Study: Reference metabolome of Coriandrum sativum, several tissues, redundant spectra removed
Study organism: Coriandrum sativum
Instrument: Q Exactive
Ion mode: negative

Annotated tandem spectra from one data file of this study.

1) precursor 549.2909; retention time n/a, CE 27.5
549.2905: 100 <C26H45O12- precursor> | 59.0138: 34 <C2H3O2-> | 71.0138: 19 <C3H3O2-> | 101.0245: 16 <C4H5O3-> | 73.0295: 13 <C3H5O2-> | 89.0245: 8 <C3H5O3-> | 113.0246: 6 <C5H5O3-> | 327.2176: 5 | 507.2803: 5 | 85.0296: 4 <C4H5O2-> | 83.0139: 4 <C4H3O2-> | 87.0088: 4 <C3H3O3-> | 119.0351: 4 <C4H7O4-> | 345.2280: 3 | 116.9287: 3 | 489.2697: 3 | 165.1286: 2 | 247.2065: 2 | 265.2166: 2 | 309.2068: 2 | 71.0502: 2 | 207.1756: 2 | 209.1182: 2 | 72.9931: 1 <C2HO3-> | 161.0455: 1 <C6H9O5-> | 227.1287: 1
Assignment: Level 3: related to the [M+HCOO]- ion of Linalyl beta-vicianoside, C=CC(C)(CCC=C(C)C)OC1OC(COC2OCC(O)C(O)C2O)C(O)C(O)C1O, with +C4H8 (+56.0626 Da). Formula C25H44O10, [M+HCOO]-. The formula is firmer than the structure.

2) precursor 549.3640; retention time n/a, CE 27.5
59.0138: 100 <C2H3O2-> | 489.3431: 40 <C26H49O8-> | 507.3536: 19 <C26H51O9-> | 71.0139: 13 <C3H3O2-> | 113.0247: 10 <C5H5O3-> | 85.0296: 8 <C4H5O2-> | 345.3009: 8 <C20H41O4-> | 490.3465: 7 | 101.0246: 7 <C4H5O3-> | 61.9884: 5 | 73.0296: 5 <C3H5O2-> | 143.0355: 5 <C6H7O4->
Assignment: The ion is C28H53O10-.

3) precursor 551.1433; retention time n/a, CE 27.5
96.9602: 100 <HO4S-> | 507.1539: 56 <C21H31O12S-> | 465.1433: 47 <C19H29O11S-> | 551.1432: 40 <C22H31O14S- precursor> | 508.1566: 8 | 466.1466: 7 | 59.0138: 6 <C2H3O2->
Assignment: Likely formula C22H32O14S ([M-H]-, ion C22H31O14S-).

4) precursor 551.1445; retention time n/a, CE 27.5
96.9602: 100 <HO4S-> | 507.1541: 47 <C21H31O12S-> | 465.1434: 41 <C19H29O11S-> | 551.1432: 36 <C22H31O14S- precursor> | 508.1576: 7 | 59.0137: 6 <C2H3O2-> | 466.1465: 6
Assignment: Likely formula C22H32O14S ([M-H]-, ion C22H31O14S-).

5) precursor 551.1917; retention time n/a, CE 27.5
193.0508: 100 <C10H9O4-> | 134.0376: 73 <C8H6O2-•> | 150.0325: 46 <C8H6O3-•> | 165.0559: 43 <C9H9O3-> | 503.1710: 40 <C29H27O8-> | 195.0665: 22 <C10H11O4-> | 96.9602: 13 | 133.0298: 13 <C8H5O2-> | 149.0247: 11 <C8H5O3-> | 192.0431: 11 <C10H8O4-•> | 504.1741: 9 | 551.1890: 8 <C30H31O10- precursor> | 136.0168: 8 | 147.0456: 8 <C9H7O2-> | 119.0505: 7 <C8H7O-> | 122.0375: 7 | 508.0908: 6 | 117.0347: 6 <C8H5O-> | 194.0540: 6 | 149.0607: 5 <C9H9O2-> | 61.9882: 4 | 121.0295: 4 <C7H5O2->
Assignment: Likely formula C30H32O10 ([M-H]-, ion C30H31O10-).

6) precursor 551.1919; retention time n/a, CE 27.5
193.0507: 100 <C10H9O4-> | 134.0376: 65 <C8H6O2-•> | 178.0272: 26 <C9H6O4-•> | 149.0610: 22 <C9H9O2-> | 551.1919: 21 <C30H31O10- precursor> | 146.0375: 13 <C9H6O2-•> | 179.0714: 11 <C10H11O3-> | 160.0166: 10 | 175.0401: 10 <C10H7O3-> | 164.0481: 8 | 96.9602: 7 | 61.9883: 6 | 137.0246: 6 <C7H5O3-> | 194.0540: 5
Assignment: Likely formula C30H32O10 ([M-H]-, ion C30H31O10-).

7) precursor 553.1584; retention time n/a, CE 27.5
96.9602: 100 <HO4S-> | 509.1695: 60 <C21H33O12S-> | 467.1590: 59 <C19H31O11S-> | 553.1588: 50 <C22H33O14S- precursor> | 59.0138: 26 <C2H3O2-> | 99.0453: 16 <C5H7O2-> | 57.0345: 12 <C3H5O-> | 510.1734: 9 | 125.0246: 8 <C6H5O3-> | 468.1635: 7 | 71.0138: 6 <C3H3O2-> | 101.0246: 5 <C4H5O3-> | 203.0716: 5 <C12H11O3->
Assignment: Likely formula C22H34O14S ([M-H]-, ion C22H33O14S-).

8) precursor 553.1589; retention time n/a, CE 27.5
96.9602: 100 <HO4S-> | 509.1693: 55 <C21H33O12S-> | 467.1590: 54 <C19H31O11S-> | 553.1593: 37 <C22H33O14S- precursor> | 510.1731: 8 | 79.9574: 7 | 468.1623: 7 | 59.0138: 5 <C2H3O2-> | 61.9883: 5
Assignment: Likely formula C22H34O14S ([M-H]-, ion C22H33O14S-).

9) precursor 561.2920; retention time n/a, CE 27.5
265.1807: 100 <C16H25O3-> | 253.0928: 90 <C9H17O8-> | 247.1702: 80 <C16H23O2-> | 61.9883: 68 | 143.0716: 56 <C7H11O3-> | 59.0138: 40 <C2H3O2-> | 121.1025: 14 <C9H13-> | 71.0138: 14 <C3H3O2-> | 101.0244: 13 <C4H5O3-> | 89.0244: 13 <C3H5O3-> | 125.0611: 13 <C7H9O2-> | 189.0045: 12 <C6H5O7-> | 127.0040: 11 <C5H3O4-> | 266.1842: 9 | 73.0295: 9 <C3H5O2-> | 83.0138: 9 <C4H3O2-> | 248.1737: 8 | 203.1804: 7 <C15H23-> | 97.0660: 7 <C6H9O-> | 113.0246: 6 <C5H5O3-> | 161.0457: 6 <C6H9O5-> | 99.0088: 5 <C4H3O3-> | 254.0966: 5 | 167.1076: 5 <C10H15O2-> | 119.0351: 4 <C4H7O4->
Assignment: The ion is C27H45O12-.

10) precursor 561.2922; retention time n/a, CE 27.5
265.1806: 100 <C16H25O3-> | 253.0928: 36 <C9H17O8-> | 59.0137: 32 <C2H3O2-> | 61.9883: 19 | 143.0716: 18 <C7H11O3-> | 247.1704: 18 <C16H23O2-> | 266.1838: 9 | 71.0138: 9 <C3H3O2-> | 101.0246: 8 <C4H5O3-> | 155.0716: 8 <C8H11O3-> | 89.0247: 6 <C3H5O3-> | 97.0659: 5 <C6H9O->
Assignment: The ion is C27H45O12-.

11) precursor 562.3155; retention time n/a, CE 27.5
365.2697: 100 <C22H37O4-> | 562.3155: 28 <C27H49NO9P- precursor> | 279.1966: 15 <C17H27O3-> | 366.2735: 14 | 78.9591: 9 <O3P-> | 199.1341: 7 <C11H19O3-> | 347.2598: 5 <C22H35O3->
Assignment: Likely formula C27H50NO9P ([M-H]-, ion C27H49NO9P-). Class: Glycerophospholipids.

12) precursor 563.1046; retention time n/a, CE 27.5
299.0196: 100 | 519.1141: 94 <C24H23O13-> | 314.0431: 88 <C16H10O7-•> | 271.0245: 66 | 59.0138: 56 <C2H3O2-> | 315.0503: 54 <C16H11O7-> | 503.3218: 42 | 520.1180: 17 | 71.0138: 17 <C3H3O2-> | 300.0250: 16 | 521.3326: 13 | 165.0195: 13 <C8H5O4-> | 101.0246: 11 <C4H5O3-> | 113.0247: 10 <C5H5O3-> | 85.0295: 8 <C4H5O2-> | 359.2799: 8 | 272.0281: 7 | 327.2181: 7 | 519.2433: 7 | 73.0295: 6 <C3H5O2-> | 243.0297: 6 <C13H7O5-> | 481.1708: 6 | 89.0245: 6 <C3H5O3-> | 316.0540: 6 | 504.3239: 5 | 61.9883: 5 | 477.1028: 4 <C22H21O12->
Assignment: Likely formula C25H24O15 ([M-H]-, ion C25H23O15-). Class: Flavonoids.
Structure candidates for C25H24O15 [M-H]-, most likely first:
- COc1cc(O)c2c(=O)c(OC3OC(COC(=O)CC(=O)O)C(O)C(O)C3O)c(-c3ccc(O)c(O)c3)oc2c1 (in silico): 7%
- Isorhamnetin 3-(6''-malonylglucoside), COc1cc(-c2oc3cc(O)cc(O)c3c(=O)c2OC2OC(COC(=O)CC(=O)O)C(O)C(O)C2O)ccc1O: 5%
- something else: 88%

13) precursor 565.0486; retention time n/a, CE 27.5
78.9591: 100 <O3P-> | 323.0284: 58 <C9H12N2O9P-> | 96.9697: 39 <H2O4P-> | 565.0482: 27 <C15H23N2O17P2- precursor> | 158.9255: 16 | 111.0201: 9 <C4H3N2O2-> | 241.0120: 9 <C6H10O8P-> | 211.0014: 5 <C5H8O7P-> | 272.9570: 5 | 384.9841: 4 <C9H11N2O11P2->
Assignment: [M-H]- of Uridine diphosphate glucose (C15H24N2O17P2); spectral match. O=c1ccn(C2OC(COP(=O)(O)OP(=O)(O)OC3OC(CO)C(O)C(O)C3O)C(O)C2O)c(=O)[nH]1 A positional isomer or stereoisomer could give the same spectrum.

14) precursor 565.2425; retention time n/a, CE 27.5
152.9960: 100 <C3H6O5P-> | 565.2421: 95 <C25H42O12P- precursor> | 78.9591: 63 <O3P-> | 249.1859: 46 <C16H25O2-> | 241.0118: 23 <C6H10O8P-> | 315.0486: 16 <C9H16O10P-> | 96.9697: 13 <H2O4P-> | 223.0010: 11 <C6H8O7P-> | 250.1895: 4
Assignment: Lipid: LPI 16:3 (C25H43O12P, [M-H]-).

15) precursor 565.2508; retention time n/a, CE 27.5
521.2601: 100 <C24H41O12-> | 59.0138: 86 <C2H3O2-> | 71.0138: 22 <C3H3O2-> | 101.0245: 21 <C4H5O3-> | 73.0295: 18 <C3H5O2-> | 522.2632: 17 | 61.9883: 13 | 89.0245: 10 <C3H5O3-> | 116.9288: 9 | 113.0246: 7 <C5H5O3-> | 83.0139: 7 <C4H3O2-> | 85.0295: 5 <C4H5O2-> | 503.2402: 4
Assignment: The ion is C25H41O14-.

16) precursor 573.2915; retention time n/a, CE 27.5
249.1858: 100 <C16H25O2-> | 89.0245: 62 <C3H5O3-> | 59.0138: 57 <C2H3O2-> | 71.0138: 56 <C3H3O2-> | 341.1089: 48 <C12H21O11-> | 101.0246: 30 <C4H5O3-> | 113.0246: 27 <C5H5O3-> | 119.0352: 23 <C4H7O4-> | 179.0563: 22 <C6H11O6-> | 323.0982: 17 <C12H19O10-> | 87.0088: 16 <C3H3O3-> | 250.1893: 10 | 85.0296: 9 <C4H5O2-> | 161.0457: 9 <C6H9O5-> | 143.0352: 9 <C6H7O4-> | 83.0139: 6 <C4H3O2-> | 263.2014: 4 <C17H27O2-> | 72.9931: 4 <C2HO3->
Assignment: The ion is C28H45O12-.

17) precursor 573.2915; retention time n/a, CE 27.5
249.1858: 100 <C16H25O2-> | 89.0245: 62 <C3H5O3-> | 59.0138: 57 <C2H3O2-> | 71.0138: 56 <C3H3O2-> | 341.1089: 48 <C12H21O11-> | 101.0246: 30 <C4H5O3-> | 113.0246: 27 <C5H5O3-> | 119.0352: 23 <C4H7O4-> | 179.0563: 22 <C6H11O6-> | 323.0982: 17 <C12H19O10-> | 87.0088: 16 <C3H3O3-> | 250.1893: 10 | 85.0296: 9 <C4H5O2-> | 161.0457: 9 <C6H9O5-> | 143.0352: 9 <C6H7O4-> | 83.0139: 6 <C4H3O2-> | 263.2014: 4 <C17H27O2-> | 72.9931: 4 <C2HO3->
Assignment: The ion is C28H45O12-.

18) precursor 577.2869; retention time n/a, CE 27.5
533.2961: 100 <C26H45O11-> | 59.0138: 32 <C2H3O2-> | 534.2997: 19 | 71.0138: 17 <C3H3O2-> | 73.0295: 14 <C3H5O2-> | 293.2122: 12 <C18H29O3-> | 101.0245: 11 <C4H5O3-> | 329.2333: 9 <C18H33O5-> | 491.2860: 9 <C24H43O10-> | 211.1340: 7 <C12H19O3-> | 311.2227: 6 <C18H31O4-> | 89.0245: 5 <C3H5O3-> | 473.2749: 5 <C24H41O9-> | 229.1445: 5 <C12H21O4-> | 87.0088: 4 <C3H3O3->
Assignment: Likely formula C27H46O13 ([M-H]-, ion C27H45O13-).

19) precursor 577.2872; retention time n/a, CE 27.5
281.1758: 100 <C16H25O4-> | 61.9883: 46 | 59.0138: 40 <C2H3O2-> | 253.0929: 36 <C9H17O8-> | 263.1650: 25 <C16H23O3-> | 167.1079: 18 <C10H15O2-> | 71.0138: 15 <C3H3O2-> | 101.0245: 13 <C4H5O3-> | 88.9880: 11 <C2HO4-> | 73.0295: 9 <C3H5O2-> | 89.0246: 8 <C3H5O3-> | 282.1785: 8 | 533.2933: 7 | 96.9607: 7 | 189.0045: 6 <C6H5O7-> | 113.0247: 6 <C5H5O3-> | 127.0037: 6 <C5H3O4-> | 517.2975: 5 | 355.2492: 5 <C20H35O5-> | 83.0140: 5 <C4H3O2-> | 85.0297: 4 <C4H5O2-> | 161.0457: 4 <C6H9O5-> | 191.0561: 4 <C7H11O6->
Assignment: The ion is C27H45O13-.

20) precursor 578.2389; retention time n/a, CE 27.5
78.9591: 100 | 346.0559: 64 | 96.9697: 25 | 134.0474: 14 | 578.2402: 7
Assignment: Unknown.

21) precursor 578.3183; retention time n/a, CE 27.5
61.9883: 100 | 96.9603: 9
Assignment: Not annotated.

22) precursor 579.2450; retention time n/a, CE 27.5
331.1913: 100 <C20H27O4-> | 535.2543: 57 <C28H39O10-> | 59.0138: 26 <C2H3O2-> | 73.0294: 21 <C3H5O2-> | 101.0245: 17 <C4H5O3-> | 313.1809: 17 <C20H25O3-> | 71.0138: 15 <C3H3O2-> | 332.1940: 13 | 536.2573: 11 | 61.9884: 10 | 78.9592: 9 | 373.2011: 9 <C22H29O5-> | 287.2016: 8 <C19H27O2-> | 83.0141: 7 <C4H3O2-> | 161.0456: 5 <C6H9O5-> | 269.1907: 5 <C19H25O-> | 113.0245: 4 <C5H5O3->
Assignment: The ion is C29H39O12-.
